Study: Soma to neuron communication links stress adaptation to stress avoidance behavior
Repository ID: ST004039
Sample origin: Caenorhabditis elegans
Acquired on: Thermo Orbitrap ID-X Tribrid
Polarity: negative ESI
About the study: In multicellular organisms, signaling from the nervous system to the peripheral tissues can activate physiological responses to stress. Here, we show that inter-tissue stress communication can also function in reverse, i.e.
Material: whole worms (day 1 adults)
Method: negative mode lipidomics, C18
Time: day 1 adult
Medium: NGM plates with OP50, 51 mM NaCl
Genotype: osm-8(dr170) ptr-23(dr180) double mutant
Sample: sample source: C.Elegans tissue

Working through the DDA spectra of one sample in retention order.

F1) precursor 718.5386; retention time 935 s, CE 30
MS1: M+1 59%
strong (>30%): 269.249 [C17H33O2-]
medium (5-30%): 75.941 83.004 98.919 241.218 361.134 637.439 718.541 [C39H77NO8P- precursor]
Call: Ion C39H77NO8P-, likely [M-H]- of C39H78NO8P; structure open. Likely class: Glycerophospholipids. Estimated probability 0.96.

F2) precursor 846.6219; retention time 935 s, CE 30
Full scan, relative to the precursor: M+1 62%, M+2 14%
strong (>30%): 269.249 [C17H33O2-] 295.264 [C19H35O2-] 772.586 [C43H83NO8P-]
medium (5-30%): 168.043 [C4H11NO4P-] 281.249 [C18H33O2-] 283.264 [C18H35O2-] 296.268 303.234 [C20H31O2-] 773.614
weak (<5%): 224.070 [C7H15NO5P-] 253.218 269.286 270.253 295.307
Call: Head-group and chain ions give phosphatidylcholine: PC 17:0_19:1, C44H86NO8P, [M+CH3COO]-.

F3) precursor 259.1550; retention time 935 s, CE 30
strong (>30%): 59.014 [C2H3O2-] 87.009 [C3H3O3-] 259.156 [C13H23O5- precursor]
medium (5-30%): 73.029 [C3H5O2-] 99.045 [C5H7O2-] 111.081 [C7H11O-] 143.071 [C7H11O3-]
Call: Ion formula C13H23O5-; adduct and structure open. Estimated probability 1.00.

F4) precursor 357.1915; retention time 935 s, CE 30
strong (>30%): 59.014 [C2H3O2-] 87.009 [C3H3O3-] 143.072 [C7H11O3-]
medium (5-30%): 109.961 113.061 [C6H9O2-] 118.904 121.094 153.848 172.917 209.775 252.981 331.154
Call: Ion formula C18H29O7-; adduct and structure open. Estimated probability 0.92.

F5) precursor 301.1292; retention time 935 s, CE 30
strong (>30%): 59.014 [C2H3O2-]
medium (5-30%): 55.039 87.009 [C3H3O3-] 87.046 [C4H7O2-]
Call: Ion formula C14H21O7-; adduct and structure open. Estimated probability 0.91.

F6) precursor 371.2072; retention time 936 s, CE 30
strong (>30%): 59.014 [C2H3O2-]
medium (5-30%): 57.034 [C3H5O-] 109.049 133.880 211.122
Call: Ion formula C19H31O7-; adduct and structure open. Estimated probability 0.93.

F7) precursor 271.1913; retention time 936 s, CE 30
strong (>30%): 59.014 [C2H3O2-] 87.009 [C3H3O3-] 271.193 [C15H27O4- precursor]
medium (5-30%): 66.926 120.867 183.102 [C10H15O3-]
Call: Ion formula C15H27O4-; adduct and structure open. Estimated probability 0.90.

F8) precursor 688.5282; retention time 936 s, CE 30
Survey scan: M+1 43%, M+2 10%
strong (>30%): 241.217 [C15H29O2-]
medium (5-30%): 242.221 464.316 [C23H47NO6P-] 688.527 [C38H75NO7P- precursor]
weak (<5%): 446.305 [C23H45NO5P-]
Call: Ion formula C38H75NO7P-; adduct and structure open. Estimated probability 0.99.

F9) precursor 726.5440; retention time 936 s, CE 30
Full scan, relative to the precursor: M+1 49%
strong (>30%): 267.233 [C17H31O2-] 281.248 [C18H33O2-]
medium (5-30%): 268.237 279.233 [C18H31O2-] 280.236 282.253 307.266 464.315 [C23H47NO6P-] 478.332 [C24H49NO6P-]
weak (<5%): 80.952 293.249 446.309 460.321 466.325
Call: Ion formula C41H77NO7P-; adduct and structure open. Estimated probability 0.99.

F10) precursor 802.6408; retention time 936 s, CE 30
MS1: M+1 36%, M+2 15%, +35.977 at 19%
strong (>30%): 89.024 [C3H5O3-] 101.025 [C4H5O3-] 119.035 [C4H7O4-] 410.364 [C25H48NO3-]
medium (5-30%): 96.082 [C6H10N-] 101.935 113.024 [C5H5O3-] 179.056 [C6H11O6-] 295.265 [C19H35O2-] 309.317 [C21H41O-] 355.323 411.371 640.592 802.636 [C45H88NO10- precursor]
Call: [M-H]- of HexCer 39:0;O4, C45H89NO10. Estimated probability 0.96.

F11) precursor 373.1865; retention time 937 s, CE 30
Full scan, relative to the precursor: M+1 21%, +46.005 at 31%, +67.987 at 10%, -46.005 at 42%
strong (>30%): 59.014 [C2H3O2-]
medium (5-30%): 87.009 [C3H3O3-] 87.892 143.072 [C7H11O3-] 146.096 270.313 373.181
Call: Ion formula C18H29O8-; adduct and structure open. Estimated probability 0.98.

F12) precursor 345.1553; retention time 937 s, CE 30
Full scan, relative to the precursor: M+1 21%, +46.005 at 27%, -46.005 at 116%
strong (>30%): 59.014 [C2H3O2-] 345.157 [C16H25O8- precursor]
medium (5-30%): 87.009 [C3H3O3-] 97.065 [C6H9O-] 113.061 [C6H9O2-] 190.010
Call: Ion formula C16H25O8-; adduct and structure open. Estimated probability 0.92.

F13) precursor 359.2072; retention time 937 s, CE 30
strong (>30%): 59.014 [C2H3O2-]
medium (5-30%): 61.887 97.066 [C6H9O-] 161.807
Call: Ion formula C18H31O7-; adduct and structure open. Estimated probability 0.91.

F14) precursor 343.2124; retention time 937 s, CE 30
strong (>30%): 59.014 [C2H3O2-] 87.009 [C3H3O3-]
medium (5-30%): 104.009 139.077 [C8H11O2-]
Call: Ion formula C18H31O6-; adduct and structure open. Estimated probability 0.98.

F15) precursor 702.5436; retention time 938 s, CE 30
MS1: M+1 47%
strong (>30%): 267.233 [C17H31O2-]
medium (5-30%): 253.217 [C16H29O2-] 452.314 [C22H47NO6P-] 702.544 [C39H77NO7P- precursor]
weak (<5%): 268.237 434.304 [C22H45NO5P-]
Call: Ion formula C39H77NO7P-; adduct and structure open. Estimated probability 0.99.

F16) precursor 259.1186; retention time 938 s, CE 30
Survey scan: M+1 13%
strong (>30%): 59.014 [C2H3O2-] 87.009 [C3H3O3-] 259.119 [C12H19O6- precursor]
medium (5-30%): 57.035 [C3H5O-] 93.942 95.050 [C6H7O-] 99.045 [C5H7O2-] 113.061 [C6H9O2-]
Call: Ion formula C12H19O6-; adduct and structure open. Possibly formed in the source. Estimated probability 1.00.

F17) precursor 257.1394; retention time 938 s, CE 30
strong (>30%): 87.009 [C3H3O3-] 257.140 [C13H21O5- precursor]
medium (5-30%): 73.030 [C3H5O2-] 97.066 [C6H9O-] 99.046 [C5H7O2-] 137.061 [C8H9O2-] 153.092 [C9H13O2-] 187.081
Call: Ion formula C13H21O5-; adduct and structure open. Estimated probability 0.97.

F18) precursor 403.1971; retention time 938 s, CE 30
strong (>30%): 59.014 [C2H3O2-]
medium (5-30%): 57.034 [C3H5O-] 57.913 97.066 [C6H9O-] 99.046 [C5H7O2-] 113.061 [C6H9O2-] 183.199 277.918 376.207 403.196 [C19H31O9- precursor]
Call: Ion formula C19H31O9-; adduct and structure open. Estimated probability 0.99.

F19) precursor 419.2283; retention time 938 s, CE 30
strong (>30%): 59.014 [C2H3O2-] 97.066 [C6H9O-] 113.061 [C6H9O2-]
medium (5-30%): 338.994
Call: Ion formula C20H35O9-; adduct and structure open. Estimated probability 0.94.

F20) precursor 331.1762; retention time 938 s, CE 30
strong (>30%): 59.014 [C2H3O2-]
medium (5-30%): 63.966 87.008 [C3H3O3-] 271.119 [C13H19O6-] 331.177 [C16H27O7- precursor]
Call: Ion formula C16H27O7-; adduct and structure open. Estimated probability 0.98.

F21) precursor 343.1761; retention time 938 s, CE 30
strong (>30%): 59.014 [C2H3O2-]
medium (5-30%): 87.009 [C3H3O3-] 97.066 [C6H9O-] 139.076 [C8H11O2-]
Call: Ion formula C17H27O7-; adduct and structure open. Estimated probability 0.96.

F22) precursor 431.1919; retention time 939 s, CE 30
strong (>30%): 57.035 [C3H5O-] 59.014 [C2H3O2-]
medium (5-30%): 113.061 [C6H9O2-] 135.989 143.071 [C7H11O3-] 145.050 [C6H9O4-]
Call: Ion formula C20H31O10-; adduct and structure open. Estimated probability 0.95.

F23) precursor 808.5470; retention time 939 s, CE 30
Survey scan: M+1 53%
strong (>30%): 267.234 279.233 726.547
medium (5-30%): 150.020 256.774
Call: No confident match or formula.

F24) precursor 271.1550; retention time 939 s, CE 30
strong (>30%): 59.014 [C2H3O2-] 87.009 [C3H3O3-] 225.190 227.130 [C12H19O4-] 271.156 [C14H23O5- precursor]
Call: Ion formula C14H23O5-; adduct and structure open. Estimated probability 0.90.

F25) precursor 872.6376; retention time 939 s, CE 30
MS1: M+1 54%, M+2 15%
strong (>30%): 295.264 [C19H35O2-]
medium (5-30%): 281.249 [C18H33O2-] 283.264 [C18H35O2-] 296.268 307.264 [C20H35O2-] 309.280 [C20H37O2-] 798.602 [C45H85NO8P-] 799.606
weak (<5%): 168.043 224.069 520.341 [C26H51NO7P-]
Call: [M+CH3COO]- of PC 19:1_19:1, C46H88NO8P (rule-based lipid annotation). Chain lengths come from the fragments; sn-positions and double-bond positions are open.

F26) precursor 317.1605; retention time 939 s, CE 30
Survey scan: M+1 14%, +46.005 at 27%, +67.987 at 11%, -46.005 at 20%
strong (>30%): 59.014 [C2H3O2-] 99.045 [C5H7O2-] 317.160 [C15H25O7- precursor]
medium (5-30%): 56.954 57.035 [C3H5O-] 61.958 70.962 87.009 [C3H3O3-] 113.061 [C6H9O2-] 143.072 [C7H11O3-] 235.974 257.136
Call: Ion formula C15H25O7-; adduct and structure open. Estimated probability 0.92.

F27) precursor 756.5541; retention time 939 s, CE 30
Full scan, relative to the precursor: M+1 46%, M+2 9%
strong (>30%): 279.233 [C18H31O2-] 281.249 [C18H33O2-] 295.264 [C19H35O2-]
medium (5-30%): 251.202 [C16H27O2-] 267.233 [C17H31O2-] 280.236 282.254 309.280 [C20H37O2-] 756.565
weak (<5%): 113.008 140.012 265.219 296.268 478.294 [C23H45NO7P-]
Call: phosphatidylethanolamine; PE 18:1_19:1; C42H80NO8P; [M-H]-.

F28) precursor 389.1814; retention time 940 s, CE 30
strong (>30%): 59.014 [C2H3O2-]
weak (<5%): 51.049 57.035 [C3H5O-] 87.009 129.052 164.128 173.838 176.846
Call: Ion formula C18H29O9-; adduct and structure open. Estimated probability 0.99.

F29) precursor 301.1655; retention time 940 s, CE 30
strong (>30%): 59.014 [C2H3O2-] 87.009 [C3H3O3-] 301.166 [C15H25O6- precursor]
medium (5-30%): 57.035 [C3H5O-] 60.886 89.989 99.045 [C5H7O2-] 241.109 [C12H17O5-]
Call: Ion formula C15H25O6-; adduct and structure open. Estimated probability 1.00.

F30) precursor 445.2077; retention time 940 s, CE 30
strong (>30%): 59.014 [C2H3O2-]
medium (5-30%): 57.035 [C3H5O-] 74.919 161.885
Call: Ion formula C21H33O10-; adduct and structure open. Another ion of the same compound would help confirm this. Estimated probability 0.91.

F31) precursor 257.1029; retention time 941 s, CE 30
strong (>30%): 57.035 [C3H5O-] 59.014 [C2H3O2-] 70.024 87.009 [C3H3O3-] 153.093 [C9H13O2-] 210.961 213.114 [C11H17O4-] 239.093 [C12H15O5-] 257.105 [C12H17O6- precursor]
Call: Ion formula C12H17O6-; adduct and structure open. Estimated probability 0.99.

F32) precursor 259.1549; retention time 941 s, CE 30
strong (>30%): 59.014 [C2H3O2-] 87.009 [C3H3O3-]
medium (5-30%): 76.072 99.046 [C5H7O2-] 153.094 194.146 259.154 [C13H23O5- precursor]
Call: Ion formula C13H23O5-; adduct and structure open. Estimated probability 1.00.

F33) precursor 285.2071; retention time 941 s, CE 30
strong (>30%): 59.014 [C2H3O2-] 285.206 [C16H29O4- precursor]
medium (5-30%): 87.009 [C3H3O3-] 260.112 267.196 [C16H27O3-]
Call: Ion formula C16H29O4-; adduct and structure open. Estimated probability 1.00.
